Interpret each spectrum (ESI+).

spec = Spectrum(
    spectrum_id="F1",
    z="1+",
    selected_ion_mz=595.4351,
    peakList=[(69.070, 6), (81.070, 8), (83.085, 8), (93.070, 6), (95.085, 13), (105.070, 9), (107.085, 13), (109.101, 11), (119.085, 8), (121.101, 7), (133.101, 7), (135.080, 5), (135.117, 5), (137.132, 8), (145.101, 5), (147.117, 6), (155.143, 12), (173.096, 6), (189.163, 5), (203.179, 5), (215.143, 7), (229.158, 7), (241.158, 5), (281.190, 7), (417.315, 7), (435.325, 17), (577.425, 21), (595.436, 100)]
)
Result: Precursor ion composition C38H59O5+; no structure assigned. RT = 442 s.
Peaks:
  69.070 C5H9+
  81.070 C6H9+
  83.085 C6H11+
  93.070 C7H9+
  95.085 C7H11+
  105.070 C8H9+
  107.085 C8H11+
  109.101 C8H13+
  119.085 C9H11+
  133.101 C10H13+
  135.080 C9H11O+
  135.117 C10H15+
  137.132 C10H17+
  145.101 C11H13+
  147.117 C11H15+
  155.143 C10H19O+
  173.096 C12H13O+
  189.163 C14H21+
  203.179 C15H23+
  215.143 C15H19O+
  229.158 C16H21O+
  241.158 C17H21O+
  281.190 C20H25O+
  417.315 C30H41O+
  435.325 C30H43O2+
  577.425 C38H57O4+
  595.436 precursor

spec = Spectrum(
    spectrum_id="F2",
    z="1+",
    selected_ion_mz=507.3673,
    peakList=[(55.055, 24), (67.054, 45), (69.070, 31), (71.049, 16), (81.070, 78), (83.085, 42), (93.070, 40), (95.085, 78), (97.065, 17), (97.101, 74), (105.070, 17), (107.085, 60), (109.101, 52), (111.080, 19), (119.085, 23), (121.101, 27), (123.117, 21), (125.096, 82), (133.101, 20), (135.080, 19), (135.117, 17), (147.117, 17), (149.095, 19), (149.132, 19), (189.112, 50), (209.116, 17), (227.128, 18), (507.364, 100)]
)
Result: Unknown. RT = 466 s

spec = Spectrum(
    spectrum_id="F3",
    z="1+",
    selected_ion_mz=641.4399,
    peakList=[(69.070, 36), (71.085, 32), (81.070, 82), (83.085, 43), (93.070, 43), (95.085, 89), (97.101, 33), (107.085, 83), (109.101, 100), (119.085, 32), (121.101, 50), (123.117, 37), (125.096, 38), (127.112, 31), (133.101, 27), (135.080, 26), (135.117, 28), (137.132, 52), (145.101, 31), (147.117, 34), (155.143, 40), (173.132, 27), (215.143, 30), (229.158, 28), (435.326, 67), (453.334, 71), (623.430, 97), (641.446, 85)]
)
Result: Unassigned. RT = 471 s

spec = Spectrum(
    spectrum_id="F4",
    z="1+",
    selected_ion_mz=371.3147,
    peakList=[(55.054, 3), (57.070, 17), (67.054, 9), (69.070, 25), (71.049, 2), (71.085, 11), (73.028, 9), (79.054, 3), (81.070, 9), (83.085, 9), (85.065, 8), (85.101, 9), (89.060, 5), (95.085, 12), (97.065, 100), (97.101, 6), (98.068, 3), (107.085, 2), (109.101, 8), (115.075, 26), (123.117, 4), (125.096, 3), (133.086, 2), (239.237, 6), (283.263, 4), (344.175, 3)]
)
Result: Ion C22H43O4+, likely [M+H]+ of C22H42O4; structure open. Class: Fatty Acyls. Estimated probability 0.88. RT = 471 s.
Peaks:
  57.070 C4H9+
  67.054 C5H7+
  69.070 C5H9+
  71.085 C5H11+
  73.028 C3H5O2+
  81.070 C6H9+
  83.085 C6H11+
  85.065 C5H9O+
  85.101 C6H13+
  95.085 C7H11+
  97.065 C6H9O+
  97.101 C7H13+
  109.101 C8H13+
  115.075 C6H11O2+
  239.237 C16H31O+
  283.263 C18H35O2+

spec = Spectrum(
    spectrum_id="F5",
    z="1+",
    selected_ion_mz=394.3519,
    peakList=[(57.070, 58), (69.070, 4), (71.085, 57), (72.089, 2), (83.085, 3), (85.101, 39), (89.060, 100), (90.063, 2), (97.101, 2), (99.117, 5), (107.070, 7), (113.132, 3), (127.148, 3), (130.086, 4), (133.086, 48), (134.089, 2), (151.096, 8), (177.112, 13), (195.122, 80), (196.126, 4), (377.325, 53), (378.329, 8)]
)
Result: Ion C21H48NO5+, likely [M+NH4]+ of C21H44O5; structure open. Class: Organooxygen compounds. Estimated probability 0.99. RT = 443 s.
Peaks:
  57.070 C4H9+
  69.070 C5H9+
  71.085 C5H11+
  85.101 C6H13+
  99.117 C7H15+
  107.070 C4H11O3+
  151.096 C6H15O4+
  195.122 C8H19O5+
  377.325 C21H45O5+
Possible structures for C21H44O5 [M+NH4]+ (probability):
  2-[2-[2-(2-tridecoxyethoxy)ethoxy]ethoxy]ethanol, CCCCCCCCCCCCCOCCOCCOCCOCCO, p=30%
  2-[2-[2-[2-(11-methyldodecoxy)ethoxy]ethoxy]ethoxy]ethanol, CC(C)CCCCCCCCCCOCCOCCOCCOCCO, p=5%
  other, p=65%

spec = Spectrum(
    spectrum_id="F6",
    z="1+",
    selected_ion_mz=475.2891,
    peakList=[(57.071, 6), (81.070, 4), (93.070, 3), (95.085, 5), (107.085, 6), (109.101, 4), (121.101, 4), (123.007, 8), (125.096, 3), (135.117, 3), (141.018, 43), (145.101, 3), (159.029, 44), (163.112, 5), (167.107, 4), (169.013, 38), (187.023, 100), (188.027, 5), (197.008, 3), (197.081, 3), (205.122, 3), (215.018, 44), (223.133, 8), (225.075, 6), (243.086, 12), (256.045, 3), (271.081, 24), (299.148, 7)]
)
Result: Ion C24H43O9+, likely [M+H]+ of C24H42O9; structure open. Estimated probability 0.95. RT = 461 s.
Peaks:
  95.085 C7H11+
  107.085 C8H11+
  109.101 C8H13+
  141.018 C6H5O4+
  159.029 C6H7O5+
  163.112 C11H15O+
  167.107 C10H15O2+
  169.013 C7H5O5+
  187.023 C7H7O6+
  215.018 C8H7O7+
  223.133 C13H19O3+
  225.075 C11H13O5+
  243.086 C11H15O6+
  299.148 C15H23O6+

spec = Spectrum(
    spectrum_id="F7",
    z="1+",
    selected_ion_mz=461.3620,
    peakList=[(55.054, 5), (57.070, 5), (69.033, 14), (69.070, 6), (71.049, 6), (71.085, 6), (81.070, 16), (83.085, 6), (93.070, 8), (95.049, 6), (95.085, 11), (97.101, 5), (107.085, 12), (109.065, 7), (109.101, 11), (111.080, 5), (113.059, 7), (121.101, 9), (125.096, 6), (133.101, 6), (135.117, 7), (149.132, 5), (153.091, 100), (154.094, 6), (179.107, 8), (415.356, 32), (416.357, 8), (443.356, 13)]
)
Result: Composition C29H49O4+; not identified further. Estimated probability 0.99. RT = 469 s.
Peaks:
  55.054 C4H7+
  57.070 C4H9+
  69.033 C4H5O+
  69.070 C5H9+
  71.049 C4H7O+
  71.085 C5H11+
  81.070 C6H9+
  83.085 C6H11+
  93.070 C7H9+
  95.049 C6H7O+
  95.085 C7H11+
  97.101 C7H13+
  107.085 C8H11+
  109.065 C7H9O+
  109.101 C8H13+
  111.080 C7H11O+
  113.059 C6H9O2+
  133.101 C10H13+
  135.117 C10H15+
  149.132 C11H17+
  153.091 C9H13O2+
  179.107 C11H15O2+
  415.356 C28H47O2+

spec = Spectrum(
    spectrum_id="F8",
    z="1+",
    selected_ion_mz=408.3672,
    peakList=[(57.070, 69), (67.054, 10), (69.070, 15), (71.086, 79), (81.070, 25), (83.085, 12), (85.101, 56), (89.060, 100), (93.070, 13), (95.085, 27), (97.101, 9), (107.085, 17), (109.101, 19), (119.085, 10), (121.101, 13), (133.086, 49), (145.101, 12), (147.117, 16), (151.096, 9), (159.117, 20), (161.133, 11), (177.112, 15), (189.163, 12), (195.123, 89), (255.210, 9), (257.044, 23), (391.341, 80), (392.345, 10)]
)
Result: Ion C22H50NO5+, likely [M+NH4]+ of C22H46O5; structure open. Estimated probability 0.97. RT = 458 s.
Peaks:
  57.070 C4H9+
  67.054 C5H7+
  69.070 C5H9+
  71.086 C5H11+
  81.070 C6H9+
  83.085 C6H11+
  85.101 C6H13+
  93.070 C7H9+
  95.085 C7H11+
  97.101 C7H13+
  107.085 C8H11+
  109.101 C8H13+
  119.085 C9H11+
  145.101 C11H13+
  147.117 C11H15+
  151.096 C6H15O4+
  159.117 C12H15+
  161.133 C12H17+
  189.163 C14H21+
  195.123 C8H19O5+
  391.341 C22H47O5+
Possible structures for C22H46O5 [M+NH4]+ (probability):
  2-[2-[2-(2-tetradecoxyethoxy)ethoxy]ethoxy]ethanol, CCCCCCCCCCCCCCOCCOCCOCCOCCO, p=43%
  other, p=57%

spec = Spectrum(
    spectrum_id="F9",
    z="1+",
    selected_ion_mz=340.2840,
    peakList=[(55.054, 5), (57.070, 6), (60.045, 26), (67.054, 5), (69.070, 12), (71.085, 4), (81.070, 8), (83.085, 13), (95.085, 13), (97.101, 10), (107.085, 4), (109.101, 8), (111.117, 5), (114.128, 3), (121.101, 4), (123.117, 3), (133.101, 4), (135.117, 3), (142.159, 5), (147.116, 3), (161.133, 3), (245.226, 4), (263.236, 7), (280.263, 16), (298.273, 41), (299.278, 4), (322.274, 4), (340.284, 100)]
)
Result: Ion C20H38NO3+, likely [M+H]+ of C20H37NO3; structure open. Class: Fatty Acyls. Estimated probability 0.80. RT = 444 s.
Peaks:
  55.054 C4H7+
  57.070 C4H9+
  60.045 C2H6NO+
  67.054 C5H7+
  69.070 C5H9+
  71.085 C5H11+
  81.070 C6H9+
  83.085 C6H11+
  95.085 C7H11+
  97.101 C7H13+
  107.085 C8H11+
  109.101 C8H13+
  111.117 C8H15+
  114.128 C7H16N+
  123.117 C9H15+
  133.101 C10H13+
  135.117 C10H15+
  142.159 C9H20N+
  147.116 C11H15+
  161.133 C12H17+
  245.226 C18H29+
  263.236 C18H31O+
  280.263 C18H34NO+
  298.273 C18H36NO2+
  322.274 C20H36NO2+
  340.284 precursor

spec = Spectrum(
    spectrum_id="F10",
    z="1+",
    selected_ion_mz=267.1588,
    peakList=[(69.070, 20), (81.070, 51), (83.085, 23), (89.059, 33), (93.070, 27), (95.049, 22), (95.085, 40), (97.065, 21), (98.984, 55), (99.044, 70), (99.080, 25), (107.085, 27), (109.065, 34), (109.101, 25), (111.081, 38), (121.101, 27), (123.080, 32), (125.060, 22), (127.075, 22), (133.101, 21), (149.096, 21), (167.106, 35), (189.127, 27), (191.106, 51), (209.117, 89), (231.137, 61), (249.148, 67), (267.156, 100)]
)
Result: Unknown. RT = 470 s

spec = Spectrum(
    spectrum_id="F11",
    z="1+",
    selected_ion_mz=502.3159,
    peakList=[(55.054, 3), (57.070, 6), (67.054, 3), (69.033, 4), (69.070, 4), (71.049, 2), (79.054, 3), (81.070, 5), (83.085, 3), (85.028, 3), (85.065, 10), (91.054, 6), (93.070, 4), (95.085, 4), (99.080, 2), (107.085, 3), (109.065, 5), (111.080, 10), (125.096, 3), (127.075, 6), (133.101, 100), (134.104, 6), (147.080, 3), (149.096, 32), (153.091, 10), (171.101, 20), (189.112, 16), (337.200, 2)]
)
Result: C29H40O6, [M+NH4]+: CCCc1ccc(C2OC(C(O)CO)C3OC(c4ccc(CCC)cc4)OC(CCC)C3O2)cc1 or an isomer (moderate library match). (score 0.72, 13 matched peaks). RT = 458 s.
Peaks:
  79.054 C6H7+
  85.065 C5H9O+
  91.054 C7H7+
  109.065 C7H9O+
  133.101 C10H13+
  147.080 C10H11O+
  149.096 C10H13O+
  153.091 C9H13O2+
  171.101 C9H15O3+
  189.112 C9H17O4+

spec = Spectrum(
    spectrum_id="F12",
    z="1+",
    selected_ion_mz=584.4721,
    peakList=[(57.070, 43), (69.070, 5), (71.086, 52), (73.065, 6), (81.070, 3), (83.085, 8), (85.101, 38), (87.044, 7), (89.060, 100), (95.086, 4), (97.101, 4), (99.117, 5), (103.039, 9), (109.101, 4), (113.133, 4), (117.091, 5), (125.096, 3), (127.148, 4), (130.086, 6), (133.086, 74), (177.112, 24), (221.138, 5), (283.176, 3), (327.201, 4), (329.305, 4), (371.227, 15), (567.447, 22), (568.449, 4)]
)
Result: Composition C30H66NO9+; not identified further. Class: Organooxygen compounds. Estimated probability 0.99. RT = 450 s.
Peaks:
  57.070 C4H9+
  69.070 C5H9+
  71.086 C5H11+
  73.065 C4H9O+
  83.085 C6H11+
  85.101 C6H13+
  87.044 C4H7O2+
  89.060 C4H9O2+
  99.117 C7H15+
  103.039 C4H7O3+
  117.091 C6H13O2+
  127.148 C9H19+
  133.086 C6H13O3+
  177.112 C8H17O4+
  221.138 C10H21O5+
  371.227 C16H35O9+
  567.447 C30H63O9+

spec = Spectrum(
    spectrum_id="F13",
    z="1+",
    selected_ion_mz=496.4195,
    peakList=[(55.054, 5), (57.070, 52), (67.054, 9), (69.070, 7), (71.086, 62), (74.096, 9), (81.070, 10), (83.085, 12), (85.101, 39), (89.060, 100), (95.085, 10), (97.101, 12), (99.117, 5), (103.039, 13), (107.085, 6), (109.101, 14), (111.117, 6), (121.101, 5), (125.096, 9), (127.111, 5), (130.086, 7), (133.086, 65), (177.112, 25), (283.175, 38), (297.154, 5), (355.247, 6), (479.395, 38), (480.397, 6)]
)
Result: Ion C26H58NO7+, likely [M+NH4]+ of C26H54O7; structure open. Class: Organooxygen compounds. Estimated probability 0.95. RT = 452 s.
Peaks:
  55.054 C4H7+
  57.070 C4H9+
  67.054 C5H7+
  69.070 C5H9+
  71.086 C5H11+
  81.070 C6H9+
  83.085 C6H11+
  85.101 C6H13+
  95.085 C7H11+
  97.101 C7H13+
  99.117 C7H15+
  103.039 C4H7O3+
  107.085 C8H11+
  109.101 C8H13+
  111.117 C8H15+
  127.111 C8H15O+
  283.175 C12H27O7+
  479.395 C26H55O7+
Possible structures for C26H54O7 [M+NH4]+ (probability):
  3,6,9,12,15,18-Hexaoxadotriacontan-1-ol, CCCCCCCCCCCCCCOCCOCCOCCOCCOCCOCCO, p=48%
  other, p=52%

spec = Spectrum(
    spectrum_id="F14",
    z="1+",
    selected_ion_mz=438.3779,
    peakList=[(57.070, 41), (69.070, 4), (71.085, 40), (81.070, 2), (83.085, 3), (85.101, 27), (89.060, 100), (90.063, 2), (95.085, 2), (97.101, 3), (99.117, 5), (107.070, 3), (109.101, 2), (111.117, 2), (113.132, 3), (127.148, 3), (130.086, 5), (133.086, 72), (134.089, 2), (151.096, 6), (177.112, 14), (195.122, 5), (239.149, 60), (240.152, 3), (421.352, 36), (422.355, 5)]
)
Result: Ion C23H52NO6+, likely [M+NH4]+ of C23H48O6; structure open. Class: Organooxygen compounds. Estimated probability 0.99. RT = 446 s.
Peaks:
  57.070 C4H9+
  71.085 C5H11+
  85.101 C6H13+
  99.117 C7H15+
  151.096 C6H15O4+
  195.122 C8H19O5+
  239.149 C10H23O6+
  421.352 C23H49O6+
Possible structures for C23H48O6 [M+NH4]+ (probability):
  2-[2-[2-[2-(2-tridecoxyethoxy)ethoxy]ethoxy]ethoxy]ethanol, CCCCCCCCCCCCCOCCOCCOCCOCCOCCO, p=30%
  other, p=70%

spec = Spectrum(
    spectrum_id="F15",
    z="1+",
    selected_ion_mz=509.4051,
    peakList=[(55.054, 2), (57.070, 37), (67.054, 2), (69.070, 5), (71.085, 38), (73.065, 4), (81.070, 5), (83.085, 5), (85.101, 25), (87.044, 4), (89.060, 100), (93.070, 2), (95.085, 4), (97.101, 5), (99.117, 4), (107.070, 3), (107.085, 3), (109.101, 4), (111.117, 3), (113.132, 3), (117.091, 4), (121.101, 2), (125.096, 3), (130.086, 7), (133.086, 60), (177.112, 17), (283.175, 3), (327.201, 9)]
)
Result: Ion C27H57O8+, likely [M+H]+ of C27H56O8; structure open. Estimated probability 0.98. RT = 445 s.
Peaks:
  57.070 C4H9+
  69.070 C5H9+
  71.085 C5H11+
  73.065 C4H9O+
  81.070 C6H9+
  83.085 C6H11+
  85.101 C6H13+
  97.101 C7H13+
  327.201 C14H31O8+
Possible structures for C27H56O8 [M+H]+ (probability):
  CCCCCCCCCCCCCOCCOCCOCCOCCOCCOCCOCCO, p=30%
  CC(C)CCCCCCCCCCOCCOCCOCCOCCOCCOCCOCCO, p=10%
  other, p=60%

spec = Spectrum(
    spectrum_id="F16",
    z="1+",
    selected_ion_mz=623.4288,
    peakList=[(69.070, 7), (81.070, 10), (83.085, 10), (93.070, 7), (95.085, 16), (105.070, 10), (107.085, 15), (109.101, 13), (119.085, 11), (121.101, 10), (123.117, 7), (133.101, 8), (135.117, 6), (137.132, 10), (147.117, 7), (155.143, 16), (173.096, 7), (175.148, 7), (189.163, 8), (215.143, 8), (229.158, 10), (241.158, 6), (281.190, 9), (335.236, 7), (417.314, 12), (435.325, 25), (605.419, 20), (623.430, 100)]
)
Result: Composition C39H59O6+; not identified further. Estimated probability 0.96. RT = 444 s.
Peaks:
  69.070 C5H9+
  81.070 C6H9+
  83.085 C6H11+
  93.070 C7H9+
  95.085 C7H11+
  105.070 C8H9+
  107.085 C8H11+
  109.101 C8H13+
  119.085 C9H11+
  123.117 C9H15+
  133.101 C10H13+
  135.117 C10H15+
  137.132 C10H17+
  147.117 C11H15+
  155.143 C10H19O+
  173.096 C12H13O+
  175.148 C13H19+
  189.163 C14H21+
  215.143 C15H19O+
  229.158 C16H21O+
  241.158 C17H21O+
  281.190 C20H25O+
  335.236 C24H31O+
  417.314 C30H41O+
  435.325 C30H43O2+
  605.419 C39H57O5+
  623.430 precursor

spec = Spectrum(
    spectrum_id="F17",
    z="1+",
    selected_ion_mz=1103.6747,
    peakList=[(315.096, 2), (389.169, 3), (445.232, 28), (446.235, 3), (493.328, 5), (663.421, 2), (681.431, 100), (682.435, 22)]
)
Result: No confident match or formula. RT = 449 s

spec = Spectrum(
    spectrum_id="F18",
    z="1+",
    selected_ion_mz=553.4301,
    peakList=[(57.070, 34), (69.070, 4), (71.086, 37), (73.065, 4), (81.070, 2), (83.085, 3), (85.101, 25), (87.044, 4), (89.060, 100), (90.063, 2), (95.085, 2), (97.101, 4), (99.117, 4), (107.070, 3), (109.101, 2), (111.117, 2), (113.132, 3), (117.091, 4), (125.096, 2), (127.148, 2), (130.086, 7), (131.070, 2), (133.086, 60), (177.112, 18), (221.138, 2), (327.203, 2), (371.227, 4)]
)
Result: Ion C29H61O9+, likely [M+H]+ of C29H60O9; structure open. Class: Organooxygen compounds. Estimated probability 0.98. RT = 443 s.
Peaks:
  57.070 C4H9+
  71.086 C5H11+
  73.065 C4H9O+
  85.101 C6H13+
  87.044 C4H7O2+
  89.060 C4H9O2+
  97.101 C7H13+
  99.117 C7H15+
  133.086 C6H13O3+
  177.112 C8H17O4+
  371.227 C16H35O9+
Possible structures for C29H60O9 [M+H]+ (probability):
  CCCCCCCCCCCCCOCCOCCOCCOCCOCCOCCOCCOCCO, p=27%
  CCCCCCC(C)CCCCCOCCOCCOCCOCCOCCOCCOCCOCCO (in silico), p=3%
  other, p=70%

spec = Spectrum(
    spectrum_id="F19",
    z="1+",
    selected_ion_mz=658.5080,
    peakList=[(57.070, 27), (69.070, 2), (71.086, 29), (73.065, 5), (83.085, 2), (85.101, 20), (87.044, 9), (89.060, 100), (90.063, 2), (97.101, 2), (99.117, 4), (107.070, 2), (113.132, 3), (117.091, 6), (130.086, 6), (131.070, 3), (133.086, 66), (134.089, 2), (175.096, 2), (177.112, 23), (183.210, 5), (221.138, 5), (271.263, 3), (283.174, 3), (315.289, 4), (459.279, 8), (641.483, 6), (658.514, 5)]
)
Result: Composition C33H72NO11+; not identified further. Class: Organooxygen compounds. Estimated probability 1.00. RT = 448 s.
Peaks:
  57.070 C4H9+
  71.086 C5H11+
  73.065 C4H9O+
  85.101 C6H13+
  87.044 C4H7O2+
  89.060 C4H9O2+
  117.091 C6H13O2+
  133.086 C6H13O3+
  177.112 C8H17O4+
  183.210 C13H27+
  221.138 C10H21O5+
  459.279 C20H43O11+
  641.483 C33H69O11+
  658.514 precursor

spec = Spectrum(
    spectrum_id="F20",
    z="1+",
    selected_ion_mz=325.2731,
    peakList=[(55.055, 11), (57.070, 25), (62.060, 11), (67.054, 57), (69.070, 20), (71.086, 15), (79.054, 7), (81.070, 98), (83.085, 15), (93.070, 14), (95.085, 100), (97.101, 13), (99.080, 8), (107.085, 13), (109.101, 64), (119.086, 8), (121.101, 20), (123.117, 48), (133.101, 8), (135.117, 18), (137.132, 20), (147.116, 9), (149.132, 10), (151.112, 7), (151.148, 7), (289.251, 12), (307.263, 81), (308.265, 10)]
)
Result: Composition C20H37O3+; not identified further. Estimated probability 1.00. RT = 457 s.
Peaks:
  55.055 C4H7+
  57.070 C4H9+
  67.054 C5H7+
  69.070 C5H9+
  71.086 C5H11+
  79.054 C6H7+
  81.070 C6H9+
  83.085 C6H11+
  93.070 C7H9+
  95.085 C7H11+
  97.101 C7H13+
  99.080 C6H11O+
  107.085 C8H11+
  109.101 C8H13+
  119.086 C9H11+
  123.117 C9H15+
  133.101 C10H13+
  135.117 C10H15+
  137.132 C10H17+
  147.116 C11H15+
  149.132 C11H17+
  151.112 C10H15O+
  151.148 C11H19+
  307.263 C20H35O2+

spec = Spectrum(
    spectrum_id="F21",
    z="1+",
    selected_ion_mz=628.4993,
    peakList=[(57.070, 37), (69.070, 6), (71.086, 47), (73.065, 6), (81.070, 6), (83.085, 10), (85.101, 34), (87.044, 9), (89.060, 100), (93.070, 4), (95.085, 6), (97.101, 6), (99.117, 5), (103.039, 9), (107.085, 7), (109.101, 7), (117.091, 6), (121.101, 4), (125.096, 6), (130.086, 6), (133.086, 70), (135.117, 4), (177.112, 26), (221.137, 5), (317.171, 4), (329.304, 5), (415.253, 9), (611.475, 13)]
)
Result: Composition C32H70NO10+; not identified further. Class: Organooxygen compounds. Estimated probability 0.99. RT = 449 s.
Peaks:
  57.070 C4H9+
  69.070 C5H9+
  71.086 C5H11+
  73.065 C4H9O+
  81.070 C6H9+
  83.085 C6H11+
  85.101 C6H13+
  87.044 C4H7O2+
  89.060 C4H9O2+
  93.070 C7H9+
  95.085 C7H11+
  97.101 C7H13+
  99.117 C7H15+
  103.039 C4H7O3+
  107.085 C8H11+
  109.101 C8H13+
  117.091 C6H13O2+
  133.086 C6H13O3+
  177.112 C8H17O4+
  221.137 C10H21O5+
  329.304 C20H41O3+
  415.253 C18H39O10+

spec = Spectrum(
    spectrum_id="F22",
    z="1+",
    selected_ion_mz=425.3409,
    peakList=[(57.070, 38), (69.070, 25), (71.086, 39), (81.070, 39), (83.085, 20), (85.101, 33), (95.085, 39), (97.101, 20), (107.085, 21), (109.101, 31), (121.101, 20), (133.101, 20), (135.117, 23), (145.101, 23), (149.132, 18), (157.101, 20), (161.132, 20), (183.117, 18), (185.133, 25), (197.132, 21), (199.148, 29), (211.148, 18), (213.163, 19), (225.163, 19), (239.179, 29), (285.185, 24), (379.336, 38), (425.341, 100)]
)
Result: Composition C29H45O2+; not identified further. Estimated probability 0.93. RT = 477 s.
Peaks:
  57.070 C4H9+
  69.070 C5H9+
  71.086 C5H11+
  81.070 C6H9+
  83.085 C6H11+
  85.101 C6H13+
  95.085 C7H11+
  97.101 C7H13+
  107.085 C8H11+
  109.101 C8H13+
  133.101 C10H13+
  135.117 C10H15+
  145.101 C11H13+
  149.132 C11H17+
  157.101 C12H13+
  161.132 C12H17+
  183.117 C14H15+
  185.133 C14H17+
  197.132 C15H17+
  199.148 C15H19+
  211.148 C16H19+
  213.163 C16H21+
  225.163 C17H21+
  239.179 C18H23+
  285.185 C19H25O2+
  379.336 C28H43+
  425.341 precursor

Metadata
Source given for the study: built environment
Acquired on: Q Exactive
Run details: method: C18 positive ESI Q Exactive Plus; extract: 50% ethanol
Project: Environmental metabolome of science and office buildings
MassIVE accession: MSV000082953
